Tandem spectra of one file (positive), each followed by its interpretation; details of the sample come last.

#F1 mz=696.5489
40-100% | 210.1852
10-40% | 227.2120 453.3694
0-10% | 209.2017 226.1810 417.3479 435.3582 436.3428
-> No confident match or formula. It comes off at 5.8 min.

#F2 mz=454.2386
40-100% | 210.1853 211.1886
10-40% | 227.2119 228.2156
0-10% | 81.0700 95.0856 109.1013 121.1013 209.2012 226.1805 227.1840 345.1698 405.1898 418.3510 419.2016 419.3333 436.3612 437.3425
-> Unassigned. It comes off at 5.7 min.

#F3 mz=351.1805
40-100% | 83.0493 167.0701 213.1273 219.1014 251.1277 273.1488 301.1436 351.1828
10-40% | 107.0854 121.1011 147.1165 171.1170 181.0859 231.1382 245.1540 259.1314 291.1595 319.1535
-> No annotation. It comes off at 5.6 min.

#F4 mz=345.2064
40-100% | 345.2052 [precursor]
10-40% | 107.0851 [C8H11+] 119.0856 [C9H11+] 121.1008 [C9H13+] 183.1164 [C14H15+] 197.1322 [C15H17+] 211.1117 [C15H15O+] 225.1275 [C16H17O+] 253.1225 257.1533 [C17H21O2+ (loss of C4H8O2)] 267.1391 271.1335 [C17H19O3+ (loss of C4H10O)] 271.1675 285.1485 [C18H21O3+ (loss of C3H8O)] 285.1850 [C19H25O2+ (loss of C2H4O2)] 299.1638 [C19H23O3+ (loss of C2H6O)] 313.1435 327.1959 [C21H27O3+ (loss of H2O)]
-> Composition C21H29O4+; not identified further. It comes off at 5.6 min.

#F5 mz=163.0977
40-100% | 122.0713 [C6H8N3+ (loss of C2H3N)] 163.0978 [precursor]
10-40% | 81.0448 [C4H5N2+ (loss of C4H6N2)] 82.0527 123.0790 [C6H9N3+•] 136.0869 [C7H10N3+ (loss of HCN)] 140.0818
0-10% | 95.0603 [C5H7N2+ (loss of C3H4N2)] 97.0760 [C5H9N2+ (loss of C3H2N2)]
-> Composition C8H11N4+; not identified further. It comes off at 6.4 min.

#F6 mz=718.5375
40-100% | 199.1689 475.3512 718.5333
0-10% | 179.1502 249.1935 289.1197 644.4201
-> Not annotated. It comes off at 5.8 min.

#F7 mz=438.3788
40-100% | 89.0597 133.0858
10-40% | 85.1012 [C6H13+] 239.1490 [C10H23O6+] 421.3518 [C23H49O6+ (loss of NH3)]
0-10% | 107.0701 [C4H11O3+] 151.0968 [C6H15O4+] 177.1124
-> Ion C23H52NO6+, likely [M+NH4]+ of C23H48O6; structure open. Likely class: Organooxygen compounds. It comes off at 6.5 min.
Ranked candidates for C23H48O6 [M+NH4]+: 2-[2-[2-[2-(2-tridecoxyethoxy)ethoxy]ethoxy]ethoxy]ethanol, CCCCCCCCCCCCCOCCOCCOCCOCCOCCO 30%; none of these 70%

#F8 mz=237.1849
40-100% | 125.0598 [C7H9O2+] 181.1222 [C11H17O2+ (loss of C4H8)] 237.1852 [precursor]
10-40% | 81.0700 [C6H9+] 83.0856 [C6H11+] 93.0699 [C7H9+] 95.0856 [C7H11+] 97.0648 [C6H9O+] 107.0857 [C8H11+] 109.1011 [C8H13+] 121.1013 [C9H13+] 135.1166 [C10H15+] 137.0966 [C9H13O+] 145.1014 149.0963 [C10H13O+ (loss of C5H12O)] 153.1274 [C10H17O+ (loss of C5H8O)] 209.1897 [C14H25O+ (loss of CO)]
0-10% | 219.1749 [C15H23O+ (loss of H2O)]
-> Ion C15H25O2+, likely [M+H]+ of C15H24O2; structure open. It comes off at 6.1 min.

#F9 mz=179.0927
40-100% | 137.0822 [C6H9N4+ (loss of C2H2O)]
10-40% | 95.0604 [C5H7N2+ (loss of C3H4N2O)] 179.0930 [precursor]
0-10% | 96.0556 [C4H6N3+ (loss of C4H5NO)] 97.0397 [C4H5N2O+ (loss of C4H6N2)] 110.0713 [C5H8N3+ (loss of C3H3NO)] 120.0556 [C6H6N3+ (loss of C2H5NO)] 138.0662 [C6H8N3O+ (loss of C2H3N)]
-> Composition C8H11N4O+; not identified further. It comes off at 6.4 min.

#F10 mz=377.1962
40-100% | 239.1436 [C17H19O+] 285.1486 [C18H21O3+ (loss of C3H8O3)] 299.1638 [C19H23O3+ (loss of C2H6O3)] 345.1693 [C20H25O5+ (loss of CH4O)] 377.1945 [precursor]
10-40% | 95.0856 [C7H11+] 107.0855 [C8H11+] 119.0854 [C9H11+] 171.1169 [C13H15+] 197.1323 [C15H17+] 211.1485 [C16H19+] 225.1279 [C16H17O+] 243.1382 [C16H19O2+] 257.1547 271.1686 [C18H23O2+] 317.1745 [C19H25O4+ (loss of C2H4O2)] 327.1590 [C20H23O4+ (loss of CH6O2)] 359.1847 [C21H27O5+ (loss of H2O)]
-> Ion C21H29O6+, likely [M+H]+ of C21H28O6; structure open. Likely class: Prenol lipids. It comes off at 5.6 min.

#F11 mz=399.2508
40-100% | 199.0729 [C6H16O5P+]
10-40% | 83.0856 [C6H11+] 98.9841 [H4O4P+] 101.0961 [C6H13O+ from *CCOCCCC] 143.0104 [C2H8O5P+] 299.1618 [C12H28O6P+ from *OP(=O)(OCCOCCCC)OCCOCCCC]
0-10% | 124.9998 [C2H6O4P+] 399.2560
-> Neutral formula C18H39O7P ([M+H]+); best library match Tri(butoxyethyl)phosphate, SMILES CCCCOCCOP(=O)(OCCOCCCC)OCCOCCCC. Belongs to Organic phosphoric acids and derivatives. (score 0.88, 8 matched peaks). It comes off at 6.0 min.

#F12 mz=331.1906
40-100% | 331.1899 [precursor]
10-40% | 119.0857 [C9H11+] 169.1013 [C13H13+] 183.1167 [C14H15+] 197.1326 [C15H17+] 211.1116 [C15H15O+] 211.1475 [C16H19+] 225.1277 [C16H17O+] 225.1638 [C17H21+] 239.1429 [C17H19O+ (loss of C3H8O3)] 253.1227 [C17H17O2+ (loss of C3H10O2)] 253.1579 [C18H21O+ (loss of C2H6O3)] 257.1547 271.1361 271.1687 [C18H23O2+ (loss of C2H4O2)] 285.1855 [C19H25O2+ (loss of CH2O2)] 299.1644 [C19H23O3+ (loss of CH4O)] 313.1801 [C20H25O3+ (loss of H2O)]
-> Composition C20H27O4+; not identified further. It comes off at 5.7 min.

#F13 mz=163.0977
40-100% | 122.0713 [C6H8N3+ (loss of C2H3N)] 163.0978 [precursor]
10-40% | 81.0449 [C4H5N2+ (loss of C4H6N2)] 82.0527 95.0604 [C5H7N2+ (loss of C3H4N2)] 97.0760 [C5H9N2+ (loss of C3H2N2)] 123.0791 [C6H9N3+•] 136.0869 [C7H10N3+ (loss of HCN)] 140.0818
-> Composition C8H11N4+; not identified further. It comes off at 6.4 min.

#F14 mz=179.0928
40-100% | 137.0822 [C6H9N4+ (loss of C2H2O)]
10-40% | 95.0604 [C5H7N2+ (loss of C3H4N2O)] 179.0929 [precursor]
0-10% | 96.0556 [C4H6N3+ (loss of C4H5NO)] 97.0395 [C4H5N2O+ (loss of C4H6N2)] 110.0713 [C5H8N3+ (loss of C3H3NO)] 120.0557 [C6H6N3+ (loss of C2H5NO)] 138.0663 [C6H8N3O+ (loss of C2H3N)] 161.0823 [C8H9N4+ (loss of H2O)]
-> Composition C8H11N4O+; not identified further. It comes off at 6.5 min.

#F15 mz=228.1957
40-100% | 95.0855 [C7H11+] 109.1012 [C8H13+] 175.1483 [C13H19+ (loss of 2 H2O + NH3)]
10-40% | 81.0700 [C6H9+] 83.0857 [C6H11+] 93.0698 [C7H9+] 97.1013 [C7H13+] 119.0855 [C9H11+] 133.1015 [C10H13+ (loss of C3H13NO2)] 147.1167 [C11H15+ (loss of C2H11NO2)] 193.1583 [C13H21O+ (loss of H2O + NH3)]
0-10% | 97.0648 [C6H9O+] 111.0805 [C7H11O+] 149.1326 [C11H17+ (loss of C2H9NO2)] 151.1485 [C11H19+ (loss of C2H7NO2)] 187.0980 211.1690 [C13H23O2+ (loss of NH3)] 228.1971 [precursor]
-> Composition C13H26NO2+; not identified further. Likely class: Fatty Acyls. It comes off at 6.4 min.

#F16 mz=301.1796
40-100% | 269.1538 [C18H21O2+ (loss of CH4O)] 301.1795 [precursor]
10-40% | 81.0701 [C6H9+] 95.0855 [C7H11+] 107.0853 [C8H11+] 109.1013 [C8H13+] 119.0856 [C9H11+] 121.1012 [C9H13+] 133.1015 [C10H13+] 159.1170 [C12H15+] 171.1167 [C13H15+] 185.0959 [C13H13O+] 223.1483 [C17H19+ (loss of C2H6O3)] 227.1431 [C16H19O+ (loss of C3H6O2)] 241.1230 [C16H17O2+ (loss of C3H8O)] 241.1591 [C17H21O+ (loss of C2H4O2)] 283.1697 [C19H23O2+ (loss of H2O)] 283.2055
-> Composition C19H25O3+; not identified further. It comes off at 5.9 min.

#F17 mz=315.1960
40-100% | 297.1842 [C20H25O2+ (loss of H2O)] 315.1952 [precursor]
10-40% | 95.0854 [C7H11+] 109.1012 [C8H13+] 133.1011 [C10H13+] 171.1165 [C13H15+] 187.1115 [C13H15O+] 195.1172 [C15H15+] 199.1116 [C14H15O+] 213.1278 [C15H17O+] 223.1119 229.1951 [C17H25+ (loss of C3H2O3)] 241.1222 [C16H17O2+ (loss of C4H10O)] 241.1585 [C17H21O+ (loss of C3H6O2)] 255.1380 [C17H19O2+ (loss of C3H8O)] 255.1739 [C18H23O+ (loss of C2H4O2)] 283.1363 283.1639
-> Composition C20H27O3+; not identified further. It comes off at 5.9 min.

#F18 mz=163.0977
40-100% | 122.0713 [C6H8N3+ (loss of C2H3N)] 163.0978 [precursor]
10-40% | 81.0449 [C4H5N2+ (loss of C4H6N2)] 82.0527 95.0603 [C5H7N2+ (loss of C3H4N2)] 123.0791 [C6H9N3+•] 136.0869 [C7H10N3+ (loss of HCN)] 140.0818
0-10% | 97.0760 [C5H9N2+ (loss of C3H2N2)]
-> Composition C8H11N4+; not identified further. It comes off at 6.3 min.

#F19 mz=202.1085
40-100% | 161.0822 [C8H9N4+ (loss of C2H3N)]
10-40% | 114.0914 120.0557 [C6H6N3+ (loss of C4H6N2)] 179.0927 202.1086 [precursor]
0-10% | 79.0293 [C4H3N2+] 93.0447 [C5H5N2+] 121.0633 134.0715 [C7H8N3+ (loss of C3H4N2)] 175.0982 [C9H11N4+ (loss of HCN)]
-> Composition C10H12N5+; not identified further. It comes off at 6.2 min.

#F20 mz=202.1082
40-100% | 161.0821 [C8H9N4+ (loss of C2H3N)]
10-40% | 114.0914 120.0556 [C6H6N3+ (loss of C4H6N2)] 179.0927 202.1088 [precursor]
0-10% | 79.0292 [C4H3N2+] 93.0447 [C5H5N2+] 121.0636 134.0713 [C7H8N3+ (loss of C3H4N2)] 175.0981 [C9H11N4+ (loss of HCN)]
-> Composition C10H12N5+; not identified further. It comes off at 6.3 min.

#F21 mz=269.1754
40-100% | 195.1380 [C12H19O2+ (loss of C3H6O2)]
10-40% | 109.1012 [C8H13+] 135.0804 [C9H11O+] 139.0753 [C8H11O2+] 149.1326 [C11H17+] 151.1482 [C11H19+] 269.1751 [precursor]
0-10% | 95.0856 [C7H11+] 107.0855 [C8H11+] 125.0961 [C8H13O+] 137.0961 [C9H13O+] 167.1430 [C11H19O+] 175.1482 [C13H19+ (loss of C2H6O4)] 191.1431 [C13H19O+ (loss of C2H6O3)] 193.1587 [C13H21O+ (loss of C2H4O3)] 195.1020 [C11H15O3+ (loss of C4H10O)] 213.1115 [C11H17O4+ (loss of C4H8)] 237.1485 [C14H21O3+ (loss of CH4O)]
-> Ion C15H25O4+, likely [M+H]+ of C15H24O4; structure open. It comes off at 5.7 min.

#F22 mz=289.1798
40-100% | 289.1794 [precursor]
10-40% | 119.0856 [C9H11+] 121.1010 [C9H13+] 145.1011 [C11H13+] 156.1382 157.1015 [C12H13+] 159.1167 [C12H15+] 173.1321 [C13H17+] 187.1123 [C13H15O+] 189.0906 [C12H13O2+] 201.1274 [C14H17O+ (loss of C4H8O2)] 211.1481 [C16H19+ (loss of C2H6O3)] 215.1432 [C15H19O+ (loss of C3H6O2)] 229.1227 [C15H17O2+ (loss of C3H8O)] 229.1585 [C16H21O+ (loss of C2H4O2)] 257.1540 [C17H21O2+ (loss of CH4O)] 271.1694 [C18H23O2+ (loss of H2O)] 271.2054
-> Composition C18H25O3+; not identified further. It comes off at 5.9 min.

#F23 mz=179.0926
40-100% | 137.0822 [C6H9N4+ (loss of C2H2O)]
10-40% | 95.0604 [C5H7N2+ (loss of C3H4N2O)] 179.0928 [precursor]
0-10% | 96.0557 [C4H6N3+ (loss of C4H5NO)] 97.0396 [C4H5N2O+ (loss of C4H6N2)] 110.0712 [C5H8N3+ (loss of C3H3NO)] 120.0557 [C6H6N3+ (loss of C2H5NO)] 138.0661 [C6H8N3O+ (loss of C2H3N)] 161.0824 [C8H9N4+ (loss of H2O)]
-> Composition C8H11N4O+; not identified further. It comes off at 6.3 min.

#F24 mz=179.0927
40-100% | 137.0822 [C6H9N4+ (loss of C2H2O)]
10-40% | 95.0603 [C5H7N2+ (loss of C3H4N2O)] 179.0930 [precursor]
0-10% | 96.0555 [C4H6N3+ (loss of C4H5NO)] 97.0396 [C4H5N2O+ (loss of C4H6N2)] 110.0712 [C5H8N3+ (loss of C3H3NO)] 120.0557 [C6H6N3+ (loss of C2H5NO)] 138.0661 [C6H8N3O+ (loss of C2H3N)]
-> Composition C8H11N4O+; not identified further. It comes off at 6.2 min.

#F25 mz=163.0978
40-100% | 122.0713 [C6H8N3+ (loss of C2H3N)] 163.0978 [precursor]
10-40% | 81.0448 [C4H5N2+ (loss of C4H6N2)] 82.0527 95.0604 [C5H7N2+ (loss of C3H4N2)] 97.0760 [C5H9N2+ (loss of C3H2N2)] 123.0790 [C6H9N3+•] 136.0869 [C7H10N3+ (loss of HCN)] 140.0818
-> Composition C8H11N4+; not identified further. It comes off at 6.2 min.

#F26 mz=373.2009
40-100% | 355.1901 [C22H27O4+ (loss of H2O)] 373.1992 [precursor]
10-40% | 95.0856 [C7H11+] 107.0855 [C8H11+] 109.0645 [C7H9O+] 119.0856 [C9H11+] 123.0803 [C8H11O+] 171.1170 [C13H15+] 185.1326 [C14H17+] 197.1323 [C15H17+] 211.1482 [C16H19+] 225.1276 [C16H17O+] 239.1430 [C17H19O+] 281.1539 [C19H21O2+ (loss of C3H8O3)] 295.1687 [C20H23O2+ (loss of C2H6O3)] 313.1797 [C20H25O3+ (loss of C2H4O2)] 327.1950 [C21H27O3+ (loss of CH2O2)] 341.1743 [C21H25O4+ (loss of CH4O)]
-> Composition C22H29O5+; not identified further. It comes off at 5.9 min.

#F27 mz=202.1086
40-100% | 161.0822 [C8H9N4+ (loss of C2H3N)]
10-40% | 114.0913 120.0556 [C6H6N3+ (loss of C4H6N2)] 179.0927 202.1086 [precursor]
0-10% | 79.0292 [C4H3N2+] 93.0448 [C5H5N2+] 121.0636 134.0710 [C7H8N3+ (loss of C3H4N2)]
-> Composition C10H12N5+; not identified further. It comes off at 6.4 min.

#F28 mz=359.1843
40-100% | 299.1642 [C19H23O3+ (loss of C2H4O2)] 359.1837 [precursor]
10-40% | 157.1011 [C12H13+] 169.1013 [C13H13+] 197.1314 211.1127 [C15H15O+] 211.1476 [C16H19+] 225.1277 [C16H17O+] 239.1428 [C17H19O+] 253.1589 [C18H21O+] 267.1378 [C18H19O2+ (loss of C3H8O3)] 271.1692 [C18H23O2+ (loss of C3H4O3)] 281.1537 [C19H21O2+ (loss of C2H6O3)] 285.1476 [C18H21O3+ (loss of C3H6O2)] 313.1795 [C20H25O3+ (loss of CH2O2)] 313.2162 327.1593 [C20H23O4+ (loss of CH4O)] 341.1753 [C21H25O4+ (loss of H2O)]
-> Composition C21H27O5+; not identified further. It comes off at 5.6 min.

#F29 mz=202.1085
40-100% | 161.0822 [C8H9N4+ (loss of C2H3N)]
10-40% | 114.0913 120.0557 [C6H6N3+ (loss of C4H6N2)] 179.0928 202.1087 [precursor]
0-10% | 79.0293 [C4H3N2+] 93.0448 [C5H5N2+] 121.0635 134.0713 [C7H8N3+ (loss of C3H4N2)] 162.0899 175.0973 [C9H11N4+ (loss of HCN)]
-> Composition C10H12N5+; not identified further. It comes off at 6.5 min.

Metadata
Source given for the study: environmental samples
MS platform: Q Exactive
Method: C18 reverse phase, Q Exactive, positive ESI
Extract: solid phase extraction (PPL), methanol
Setting: Station M
Material: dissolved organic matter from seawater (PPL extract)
Project: Lab ETNP 2017 and 2018
